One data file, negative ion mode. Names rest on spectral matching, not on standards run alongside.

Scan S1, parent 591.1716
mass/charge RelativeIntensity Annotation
591.1702 0.062 C28H31O14- precursor
531.2792 0.035
456.1225 0.046
455.1190 0.609 C20H23O12-
353.0874 0.092 C16H17O9-
179.0349 0.443 C9H7O4-
161.0243 0.343 C9H5O3-
135.0451 1.000 C8H7O2-
134.0374 0.056
133.0294 0.123 C8H5O2-
93.0346 0.038
89.0244 0.036
88.9880 0.232 C2HO4-
60.9930 0.034
Ion formula C28H31O14-; adduct and structure open. Energy setting: 27.5.

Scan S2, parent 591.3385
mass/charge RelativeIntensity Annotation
547.3508 0.068 C28H51O10- (loss of CO2)
505.3373 0.204
488.3310 0.067
487.3274 0.588 C26H47O8-
191.0563 0.101 C7H11O6-
161.0455 0.070 C6H9O5-
113.0245 0.127 C5H5O3-
101.0245 0.107 C4H5O3-
96.9600 0.042
85.0295 0.108 C4H5O2-
73.0293 0.056 C3H5O2-
71.0138 0.236 C3H3O2-
61.9883 0.102
59.0138 1.000 C2H3O2-
Ion formula C29H51O12-; adduct and structure open. Energy setting: 27.5.

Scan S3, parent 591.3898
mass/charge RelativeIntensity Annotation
483.3492 0.026
59.0138 1.000 C2H3O2-
Ion formula C34H55O8-; adduct and structure open. Energy setting: 27.5.

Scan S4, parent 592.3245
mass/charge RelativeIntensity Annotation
532.3035 0.092
518.2884 0.449 C25H45NO8P- (loss of C3H6O2)
307.2279 0.148 C19H31O3-
294.2157 0.051
293.2121 1.000 C18H29O3-
242.0797 0.041 C7H17NO6P-
177.1281 0.033
167.1071 0.032
113.0973 0.189 C7H13O-
80.9653 0.073
78.9589 0.098 O3P-
61.9883 0.204
59.0137 0.196 C2H3O2-
57.0342 0.033
Ion formula C28H51NO10P-; adduct and structure open. Likely class: Glycerophospholipids. Energy setting: 27.5.

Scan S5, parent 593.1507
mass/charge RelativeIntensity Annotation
593.1506 1.000 C27H29O15- precursor
503.1140 0.030
473.1077 0.111
395.0779 0.031 C21H15O8-
383.0769 0.249 C20H15O8-
365.0660 0.045
354.0691 0.035
353.0663 0.415 C19H13O7-
325.0708 0.088
297.0767 0.199 C17H13O5-
295.0610 0.046 C17H11O5-
247.0639 0.068
191.0562 0.039
117.0345 0.039 C8H5O-
Level 2: Vicenin 2 | C27H30O15 | [M-H]- | O=c1cc(-c2ccc(O)cc2)oc2c(C3OC(CO)C(O)C(O)C3O)c(O)c(C3OC(CO)C(O)C(O)C3O)c(O)c12 Stereochemistry is not determined. (Phenylpropanoids and polyketides > Flavonoids). Energy setting: 27.5.

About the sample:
Study organism: Coffea arabica
MS platform: Q Exactive
Title: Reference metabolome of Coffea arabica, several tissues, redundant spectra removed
